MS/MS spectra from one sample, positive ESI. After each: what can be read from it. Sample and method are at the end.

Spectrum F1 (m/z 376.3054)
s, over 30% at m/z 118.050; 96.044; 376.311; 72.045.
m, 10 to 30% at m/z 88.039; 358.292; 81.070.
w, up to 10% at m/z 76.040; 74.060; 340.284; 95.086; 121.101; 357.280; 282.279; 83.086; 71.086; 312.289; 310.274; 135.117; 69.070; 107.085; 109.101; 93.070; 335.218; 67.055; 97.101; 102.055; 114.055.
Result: Ion formula C20H42NO5+; adduct and structure open. Estimated probability 1.00. It comes off at 4.0 min.
Assigned peaks: 69.070 = C5H9+; 71.086 = C5H11+; 72.045 = C3H6NO+; 74.060 = C3H8NO+; 76.040 = C2H6NO2+; 81.070 = C6H9+; 83.086 = C6H11+; 88.039 = C3H6NO2+; 93.070 = C7H9+; 95.086 = C7H11+; 96.044 = C5H6NO+; 107.085 = C8H11+; 109.101 = C8H13+; 118.050 = C4H8NO3+; 121.101 = C9H13+; 135.117 = C10H15+; 282.279 = C18H36NO+ loss of C2H6O4; 310.274 = C19H36NO2+ loss of CH6O3; 312.289 = C19H38NO2+ loss of CH2O2 + H2O; 340.284 = C20H38NO3+ loss of 2 H2O

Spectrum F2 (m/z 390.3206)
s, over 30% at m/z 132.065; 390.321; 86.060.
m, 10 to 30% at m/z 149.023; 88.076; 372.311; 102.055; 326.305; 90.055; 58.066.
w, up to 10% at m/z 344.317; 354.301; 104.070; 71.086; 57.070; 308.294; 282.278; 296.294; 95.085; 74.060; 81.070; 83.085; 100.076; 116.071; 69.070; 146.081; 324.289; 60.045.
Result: Ion C21H44NO5+, likely [M+H]+ of C21H43NO5; structure open. Estimated probability 0.99. It comes off at 4.0 min.
Assigned peaks: 57.070 = C4H9+; 58.066 = C3H8N+; 71.086 = C5H11+; 74.060 = C3H8NO+; 86.060 = C4H8NO+; 88.076 = C4H10NO+; 90.055 = C3H8NO2+; 95.085 = C7H11+; 102.055 = C4H8NO2+; 104.070 = C4H10NO2+; 132.065 = C5H10NO3+; 282.278 = C18H36NO+; 296.294 = C19H38NO+ loss of C2H6O4; 308.294 = C20H38NO+ loss of CH6O4; 326.305 = C20H40NO2+ loss of CH2O2 + H2O; 344.317 = C20H42NO3+ loss of CH2O2; 354.301 = C21H40NO3+ loss of 2 H2O; 372.311 = C21H42NO4+ loss of H2O; 390.321 = precursor

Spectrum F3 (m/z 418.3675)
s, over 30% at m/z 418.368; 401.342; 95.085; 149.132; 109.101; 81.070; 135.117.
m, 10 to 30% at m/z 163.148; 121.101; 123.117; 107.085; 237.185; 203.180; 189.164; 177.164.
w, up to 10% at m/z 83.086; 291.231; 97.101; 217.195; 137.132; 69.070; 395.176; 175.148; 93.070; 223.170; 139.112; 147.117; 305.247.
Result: Ion formula C27H48NO2+; adduct and structure open. Class: Steroids and steroid derivatives. Estimated probability 1.00. It comes off at 4.0 min.
Assigned peaks: 69.070 = C5H9+; 81.070 = C6H9+; 83.086 = C6H11+; 93.070 = C7H9+; 95.085 = C7H11+; 97.101 = C7H13+; 107.085 = C8H11+; 109.101 = C8H13+; 121.101 = C9H13+; 123.117 = C9H15+; 135.117 = C10H15+; 137.132 = C10H17+; 139.112 = C9H15O+; 147.117 = C11H15+; 149.132 = C11H17+; 163.148 = C12H19+; 175.148 = C13H19+; 177.164 = C13H21+; 189.164 = C14H21+; 203.180 = C15H23+; 217.195 = C16H25+; 223.170 = C14H23O2+; 237.185 = C15H25O2+; 291.231 = C19H31O2+; 305.247 = C20H33O2+; 401.342 = C27H45O2+ loss of NH3; 418.368 = precursor

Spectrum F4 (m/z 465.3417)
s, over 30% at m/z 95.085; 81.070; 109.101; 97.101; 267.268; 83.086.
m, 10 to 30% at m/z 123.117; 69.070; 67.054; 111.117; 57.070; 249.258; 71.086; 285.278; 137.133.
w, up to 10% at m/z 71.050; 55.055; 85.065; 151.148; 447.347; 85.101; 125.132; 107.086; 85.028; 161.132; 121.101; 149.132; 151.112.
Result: Ion C24H49O8+, likely [M+H]+ of C24H48O8; structure open. Class: Fatty Acyls. Estimated probability 0.98. It comes off at 4.0 min.
Assigned peaks: 55.055 = C4H7+; 57.070 = C4H9+; 67.054 = C5H7+; 69.070 = C5H9+; 71.050 = C4H7O+; 71.086 = C5H11+; 81.070 = C6H9+; 83.086 = C6H11+; 85.065 = C5H9O+; 95.085 = C7H11+; 97.101 = C7H13+; 109.101 = C8H13+; 111.117 = C8H15+; 123.117 = C9H15+; 137.133 = C10H17+; 151.148 = C11H19+; 249.258 = C18H33+; 267.268 = C18H35O+; 285.278 = C18H37O2+

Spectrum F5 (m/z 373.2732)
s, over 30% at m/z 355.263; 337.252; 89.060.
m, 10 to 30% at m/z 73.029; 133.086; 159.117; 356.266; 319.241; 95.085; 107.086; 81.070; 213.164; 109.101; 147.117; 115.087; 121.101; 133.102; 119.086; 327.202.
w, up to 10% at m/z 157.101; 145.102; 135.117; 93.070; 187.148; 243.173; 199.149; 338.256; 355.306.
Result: Ion formula C24H37O3+; adduct and structure open. Class: Steroids and steroid derivatives. Estimated probability 1.00. It comes off at 4.0 min.
Assigned peaks: 73.029 = C3H5O2+; 81.070 = C6H9+; 93.070 = C7H9+; 95.085 = C7H11+; 107.086 = C8H11+; 109.101 = C8H13+; 119.086 = C9H11+; 121.101 = C9H13+; 133.102 = C10H13+; 135.117 = C10H15+; 145.102 = C11H13+; 147.117 = C11H15+; 157.101 = C12H13+; 159.117 = C12H15+; 187.148 = C14H19+; 199.149 = C15H19+; 213.164 = C16H21+; 243.173 = C17H23O+; 319.241 = C24H31+ loss of 3 H2O; 337.252 = C24H33O+ loss of 2 H2O; 355.263 = C24H35O2+ loss of H2O

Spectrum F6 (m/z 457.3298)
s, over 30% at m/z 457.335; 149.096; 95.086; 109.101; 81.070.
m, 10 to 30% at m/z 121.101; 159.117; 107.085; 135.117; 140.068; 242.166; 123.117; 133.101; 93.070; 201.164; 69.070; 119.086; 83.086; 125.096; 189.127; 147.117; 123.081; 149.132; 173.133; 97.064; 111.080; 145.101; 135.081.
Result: No confident match or formula. It comes off at 4.0 min.

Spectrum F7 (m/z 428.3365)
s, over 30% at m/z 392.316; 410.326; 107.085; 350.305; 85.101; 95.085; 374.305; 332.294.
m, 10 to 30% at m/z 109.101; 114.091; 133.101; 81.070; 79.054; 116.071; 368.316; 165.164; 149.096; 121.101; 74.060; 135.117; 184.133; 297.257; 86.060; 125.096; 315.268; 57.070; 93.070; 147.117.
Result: Ion C24H46NO5+, likely [M+H]+ of C24H45NO5; structure open. Estimated probability 0.74. It comes off at 4.1 min.
Assigned peaks: 57.070 = C4H9+; 74.060 = C3H8NO+; 79.054 = C6H7+; 81.070 = C6H9+; 85.101 = C6H13+; 86.060 = C4H8NO+; 93.070 = C7H9+; 95.085 = C7H11+; 107.085 = C8H11+; 109.101 = C8H13+; 114.091 = C6H12NO+; 116.071 = C5H10NO2+; 121.101 = C9H13+; 125.096 = C8H13O+; 133.101 = C10H13+; 135.117 = C10H15+; 147.117 = C11H15+; 149.096 = C10H13O+; 165.164 = C12H21+; 184.133 = C10H18NO2+; 297.257 = C22H33+; 315.268 = C22H35O+; 332.294 = C22H38NO+ loss of C2H8O4; 350.305 = C22H40NO2+ loss of C2H6O3; 368.316 = C22H42NO3+ loss of C2H4O2; 374.305 = C24H40NO2+ loss of 3 H2O; 392.316 = C24H42NO3+ loss of 2 H2O; 410.326 = C24H44NO4+ loss of H2O

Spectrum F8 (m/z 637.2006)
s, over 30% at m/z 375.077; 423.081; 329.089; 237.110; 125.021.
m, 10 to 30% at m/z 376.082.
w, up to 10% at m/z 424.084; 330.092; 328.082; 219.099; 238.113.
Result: Not annotated. It comes off at 4.1 min.

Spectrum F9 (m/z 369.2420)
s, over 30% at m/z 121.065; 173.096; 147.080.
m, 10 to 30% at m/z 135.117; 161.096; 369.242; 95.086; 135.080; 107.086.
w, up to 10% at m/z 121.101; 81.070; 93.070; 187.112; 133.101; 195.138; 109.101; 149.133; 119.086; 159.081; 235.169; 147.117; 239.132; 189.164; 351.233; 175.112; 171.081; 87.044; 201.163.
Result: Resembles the [M+H]+ spectrum of testolactone (CC12CCC3C(CC=C4CC(=O)C=CC43C)C1CCC(=O)O2, m/z 301.1798); the precursor differs by +C5H8. 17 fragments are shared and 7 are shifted. Formula C24H32O3, [M+H]+. Treat the relationship as a lead only. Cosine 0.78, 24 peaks. It comes off at 4.1 min.
Assigned peaks: 81.070 = C6H9+; 93.070 = C7H9+; 95.086 = C7H11+; 107.086 = C8H11+; 119.086 = C9H11+; 121.065 = C8H9O+; 121.101 = C9H13+; 133.101 = C10H13+; 135.080 = C9H11O+; 147.080 = C10H11O+; 147.117 = C11H15+; 149.133 = C11H17+; 159.081 = C11H11O+; 161.096 = C11H13O+; 171.081 = C12H11O+; 173.096 = C12H13O+; 175.112 = C12H15O+; 187.112 = C13H15O+; 189.164 = C14H21+; 201.163 = C15H21+; 235.169 = C15H23O2+; 351.233 = C24H31O2+ loss of H2O; 369.242 = precursor

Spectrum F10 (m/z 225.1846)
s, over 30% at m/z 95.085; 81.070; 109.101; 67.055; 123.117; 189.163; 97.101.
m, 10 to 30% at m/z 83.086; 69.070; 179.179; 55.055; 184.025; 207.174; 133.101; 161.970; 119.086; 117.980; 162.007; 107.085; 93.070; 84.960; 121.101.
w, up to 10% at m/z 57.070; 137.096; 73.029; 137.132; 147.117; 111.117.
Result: Ion formula C14H25O2+; adduct and structure open. Estimated probability 1.00. It comes off at 4.2 min.
Assigned peaks: 55.055 = C4H7+; 57.070 = C4H9+; 67.055 = C5H7+; 69.070 = C5H9+; 73.029 = C3H5O2+; 81.070 = C6H9+; 83.086 = C6H11+; 93.070 = C7H9+; 95.085 = C7H11+; 97.101 = C7H13+; 107.085 = C8H11+; 109.101 = C8H13+; 111.117 = C8H15+; 119.086 = C9H11+; 121.101 = C9H13+; 123.117 = C9H15+; 137.096 = C9H13O+ loss of C5H12O; 137.132 = C10H17+ loss of C4H8O2; 147.117 = C11H15+ loss of C3H10O2; 179.179 = C13H23+ loss of CH2O2; 189.163 = C14H21+ loss of 2 H2O; 207.174 = C14H23O+ loss of H2O

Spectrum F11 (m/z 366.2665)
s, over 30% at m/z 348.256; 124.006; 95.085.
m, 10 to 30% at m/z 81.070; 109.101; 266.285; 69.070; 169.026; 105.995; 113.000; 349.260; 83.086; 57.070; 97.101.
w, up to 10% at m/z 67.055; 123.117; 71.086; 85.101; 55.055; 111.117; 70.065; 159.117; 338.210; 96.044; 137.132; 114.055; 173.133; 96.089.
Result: Ion C18H40NO4S+, likely [M+H]+ of C18H39NO4S; structure open. Class: Organic sulfonic acids and derivatives. Estimated probability 0.96. It comes off at 4.2 min.
Ranked candidates for C18H39NO4S [M+H]+: 0.49 2-amino-3-hydroxy-octadecane-1-sulfonate, CCCCCCCCCCCCCCCC(O)C(N)CS(=O)(=O)O; 0.51 none of these
Assigned peaks: 57.070 = C4H9+; 67.055 = C5H7+; 69.070 = C5H9+; 71.086 = C5H11+; 81.070 = C6H9+; 83.086 = C6H11+; 95.085 = C7H11+; 97.101 = C7H13+; 105.995 = C2H4NO2S+; 109.101 = C8H13+; 123.117 = C9H15+; 124.006 = C2H6NO3S+; 266.285 = C18H36N+ loss of H4O4S; 348.256 = C18H38NO3S+ loss of H2O

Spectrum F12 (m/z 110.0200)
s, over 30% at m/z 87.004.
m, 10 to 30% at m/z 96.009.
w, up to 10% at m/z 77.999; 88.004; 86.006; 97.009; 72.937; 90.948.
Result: Unknown. It comes off at 4.2 min.

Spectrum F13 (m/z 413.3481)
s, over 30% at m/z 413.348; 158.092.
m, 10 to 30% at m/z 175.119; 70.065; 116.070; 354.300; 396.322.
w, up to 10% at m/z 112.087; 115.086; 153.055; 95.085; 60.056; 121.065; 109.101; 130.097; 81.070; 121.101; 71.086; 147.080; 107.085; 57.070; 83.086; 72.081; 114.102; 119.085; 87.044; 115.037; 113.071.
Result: Level 2: C16:0 N-Acyl Arginine | C22H44N4O3 | [M+H]+ | CCCCCCCCCCCCCCCC(=O)NC(CCCN=C(N)N)C(=O)O Chain, branch and double-bond positions are not determined. It comes off at 4.2 min.
Assigned peaks: 57.070 = C4H9+; 70.065 = C4H8N+; 71.086 = C5H11+; 72.081 = C4H10N+; 81.070 = C6H9+; 83.086 = C6H11+; 95.085 = C7H11+; 109.101 = C8H13+; 112.087 = C5H10N3+; 113.071 = C5H9N2O+; 114.102 = C5H12N3+; 115.086 = C5H11N2O+; 116.070 = C5H10NO2+; 130.097 = C5H12N3O+; 158.092 = C6H12N3O2+; 175.119 = C6H15N4O2+; 354.300 = C21H40NO3+ loss of CH5N3; 396.322 = C22H42N3O3+ loss of NH3; 413.348 = precursor

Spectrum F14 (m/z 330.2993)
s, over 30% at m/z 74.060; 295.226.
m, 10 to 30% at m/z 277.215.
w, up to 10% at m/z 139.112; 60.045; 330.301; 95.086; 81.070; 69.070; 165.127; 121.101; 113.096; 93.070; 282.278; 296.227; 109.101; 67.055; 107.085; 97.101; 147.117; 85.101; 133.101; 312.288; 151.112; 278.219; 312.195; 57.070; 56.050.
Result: Ion formula C19H40NO3+; adduct and structure open. Estimated probability 0.93. It comes off at 4.2 min.
Assigned peaks: 60.045 = C2H6NO+; 69.070 = C5H9+; 74.060 = C3H8NO+; 81.070 = C6H9+; 93.070 = C7H9+; 95.086 = C7H11+; 113.096 = C7H13O+; 121.101 = C9H13+; 139.112 = C9H15O+; 165.127 = C11H17O+; 282.278 = C18H36NO+ loss of CH4O2; 330.301 = precursor

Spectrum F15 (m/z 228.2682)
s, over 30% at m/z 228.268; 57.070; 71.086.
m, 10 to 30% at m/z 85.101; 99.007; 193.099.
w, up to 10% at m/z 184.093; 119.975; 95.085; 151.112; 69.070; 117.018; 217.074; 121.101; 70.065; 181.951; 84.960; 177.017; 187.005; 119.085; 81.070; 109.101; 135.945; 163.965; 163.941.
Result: Ion formula C15H34N+; adduct and structure open. Estimated probability 0.98. It comes off at 4.2 min.
Assigned peaks: 57.070 = C4H9+; 69.070 = C5H9+; 71.086 = C5H11+; 85.101 = C6H13+; 228.268 = precursor

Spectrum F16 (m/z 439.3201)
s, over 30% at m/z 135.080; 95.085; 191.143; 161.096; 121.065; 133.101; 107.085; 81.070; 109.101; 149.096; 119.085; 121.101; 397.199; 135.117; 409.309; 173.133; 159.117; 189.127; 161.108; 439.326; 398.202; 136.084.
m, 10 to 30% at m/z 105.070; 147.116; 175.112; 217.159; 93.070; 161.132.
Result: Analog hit: a known compound | CC1(C(=O)O)CCC2(C)CCC3(C)C(=C2C1)CC(=O)C1C2(C)CCC(=O)C(C)(C)C2CCC13C | [M+H]+ | delta -30.0106 | -CH2O. (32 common, 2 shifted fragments) Formula C29H42O3, [M+H]+. The link is tentative. It comes off at 4.2 min.
Assigned peaks: 81.070 = C6H9+; 93.070 = C7H9+; 95.085 = C7H11+; 105.070 = C8H9+; 107.085 = C8H11+; 109.101 = C8H13+; 119.085 = C9H11+; 121.065 = C8H9O+; 121.101 = C9H13+; 133.101 = C10H13+; 135.080 = C9H11O+; 135.117 = C10H15+; 147.116 = C11H15+; 149.096 = C10H13O+; 159.117 = C12H15+; 161.096 = C11H13O+; 161.132 = C12H17+; 173.133 = C13H17+; 175.112 = C12H15O+; 217.159 = C15H21O+

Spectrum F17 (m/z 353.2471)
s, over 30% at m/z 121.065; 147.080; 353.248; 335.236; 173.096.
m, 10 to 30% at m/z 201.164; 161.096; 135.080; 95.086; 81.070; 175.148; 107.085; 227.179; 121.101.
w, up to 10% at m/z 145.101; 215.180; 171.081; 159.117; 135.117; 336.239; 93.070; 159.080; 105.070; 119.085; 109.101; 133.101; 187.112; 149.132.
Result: Ion formula C24H33O2+; adduct and structure open. Class: Steroids and steroid derivatives. Estimated probability 0.99. It comes off at 4.2 min.
Assigned peaks: 81.070 = C6H9+; 93.070 = C7H9+; 95.086 = C7H11+; 105.070 = C8H9+; 107.085 = C8H11+; 109.101 = C8H13+; 119.085 = C9H11+; 121.065 = C8H9O+; 121.101 = C9H13+; 133.101 = C10H13+; 135.080 = C9H11O+; 135.117 = C10H15+; 145.101 = C11H13+; 147.080 = C10H11O+; 149.132 = C11H17+; 159.080 = C11H11O+; 159.117 = C12H15+; 161.096 = C11H13O+; 171.081 = C12H11O+; 173.096 = C12H13O+; 175.148 = C13H19+; 187.112 = C13H15O+; 201.164 = C15H21+; 215.180 = C16H23+; 227.179 = C17H23+; 335.236 = C24H31O+ loss of H2O; 353.248 = precursor

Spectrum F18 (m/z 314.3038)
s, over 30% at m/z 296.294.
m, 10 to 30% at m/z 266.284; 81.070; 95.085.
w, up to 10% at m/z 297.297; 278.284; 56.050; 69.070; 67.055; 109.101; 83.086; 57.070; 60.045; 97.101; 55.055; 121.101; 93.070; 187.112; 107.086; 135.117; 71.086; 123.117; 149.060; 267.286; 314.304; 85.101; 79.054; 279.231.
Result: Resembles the [M+H]+ spectrum of SPB 17:1;O2 (m/z 286.2741); the precursor differs by +C2H4. (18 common, 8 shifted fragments) So [M+H]+ of C19H39NO2. Likely change: C2H4 more (chain two carbons longer, or two methyls). The scaffold is a hypothesis. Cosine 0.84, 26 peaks. It comes off at 4.2 min.
Assigned peaks: 55.055 = C4H7+; 56.050 = C3H6N+; 57.070 = C4H9+; 60.045 = C2H6NO+; 67.055 = C5H7+; 69.070 = C5H9+; 71.086 = C5H11+; 79.054 = C6H7+; 81.070 = C6H9+; 83.086 = C6H11+; 85.101 = C6H13+; 93.070 = C7H9+; 95.085 = C7H11+; 97.101 = C7H13+; 107.086 = C8H11+; 109.101 = C8H13+; 121.101 = C9H13+; 123.117 = C9H15+; 135.117 = C10H15+; 266.284 = C18H36N+ loss of CH4O2; 278.284 = C19H36N+ loss of 2 H2O; 296.294 = C19H38NO+ loss of H2O; 314.304 = precursor

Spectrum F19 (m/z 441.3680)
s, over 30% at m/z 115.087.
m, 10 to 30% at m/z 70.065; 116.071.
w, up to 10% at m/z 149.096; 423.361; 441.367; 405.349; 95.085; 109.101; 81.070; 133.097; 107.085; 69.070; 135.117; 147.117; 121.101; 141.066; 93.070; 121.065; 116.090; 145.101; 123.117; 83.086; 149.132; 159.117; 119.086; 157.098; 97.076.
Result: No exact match. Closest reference: FA 17:1 amide of ornithine ([M+H]+ 383.3268), shifted by +58.0419 (+C3H6O). (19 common, 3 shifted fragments) Ion C25H49N2O4+, neutral C25H48N2O4. The link is tentative. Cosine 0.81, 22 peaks. It comes off at 4.2 min.
Assigned peaks: 69.070 = C5H9+; 70.065 = C4H8N+; 81.070 = C6H9+; 83.086 = C6H11+; 93.070 = C7H9+; 95.085 = C7H11+; 97.076 = C5H9N2+; 107.085 = C8H11+; 109.101 = C8H13+; 115.087 = C5H11N2O+; 116.071 = C5H10NO2+; 119.086 = C9H11+; 121.101 = C9H13+; 123.117 = C9H15+; 133.097 = C5H13N2O2+; 135.117 = C10H15+; 405.349 = C25H45N2O2+ loss of 2 H2O; 441.367 = precursor

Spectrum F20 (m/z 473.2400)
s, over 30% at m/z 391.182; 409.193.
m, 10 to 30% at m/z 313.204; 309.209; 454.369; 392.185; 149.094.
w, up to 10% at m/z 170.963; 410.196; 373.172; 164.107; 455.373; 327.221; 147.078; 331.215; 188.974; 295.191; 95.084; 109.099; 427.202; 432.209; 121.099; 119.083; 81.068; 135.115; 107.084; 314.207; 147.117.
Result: No annotation. It comes off at 4.2 min.

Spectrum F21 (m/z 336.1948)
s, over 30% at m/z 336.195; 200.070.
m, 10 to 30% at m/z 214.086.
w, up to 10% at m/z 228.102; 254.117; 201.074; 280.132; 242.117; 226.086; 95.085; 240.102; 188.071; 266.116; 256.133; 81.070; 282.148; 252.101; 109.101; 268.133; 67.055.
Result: Ion formula C22H26NO2+; adduct and structure open. Estimated probability 1.00. It comes off at 4.2 min.
Assigned peaks: 200.070 = C12H10NO2+; 214.086 = C13H12NO2+; 228.102 = C14H14NO2+; 242.117 = C15H16NO2+ loss of C7H10; 254.117 = C16H16NO2+ loss of C6H10; 280.132 = C18H18NO2+ loss of C4H8; 336.195 = precursor

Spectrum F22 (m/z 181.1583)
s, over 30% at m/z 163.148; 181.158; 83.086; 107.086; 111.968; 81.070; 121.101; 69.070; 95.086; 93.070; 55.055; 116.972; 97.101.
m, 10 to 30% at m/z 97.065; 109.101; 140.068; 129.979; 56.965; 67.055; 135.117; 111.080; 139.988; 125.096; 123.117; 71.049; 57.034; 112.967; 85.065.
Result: Ion formula C12H21O+; adduct and structure open. Estimated probability 1.00. It comes off at 4.3 min.
Assigned peaks: 55.055 = C4H7+; 57.034 = C3H5O+; 67.055 = C5H7+; 69.070 = C5H9+; 71.049 = C4H7O+; 81.070 = C6H9+; 83.086 = C6H11+ loss of C6H10O; 85.065 = C5H9O+ loss of C7H12; 93.070 = C7H9+ loss of C5H12O; 95.086 = C7H11+ loss of C5H10O; 97.065 = C6H9O+ loss of C6H12; 97.101 = C7H13+ loss of C5H8O; 107.086 = C8H11+ loss of C4H10O; 109.101 = C8H13+ loss of C4H8O; 111.080 = C7H11O+ loss of C5H10; 121.101 = C9H13+ loss of C3H8O; 123.117 = C9H15+ loss of C3H6O; 125.096 = C8H13O+ loss of C4H8; 135.117 = C10H15+ loss of C2H6O; 163.148 = C12H19+ loss of H2O; 181.158 = precursor

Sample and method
Source given for the study: environmental samples
Mass spectrometer: Q Exactive
Preparation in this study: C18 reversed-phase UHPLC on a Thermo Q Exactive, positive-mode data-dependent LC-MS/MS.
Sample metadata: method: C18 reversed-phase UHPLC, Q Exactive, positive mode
Study: EMP 500 Metabolomics
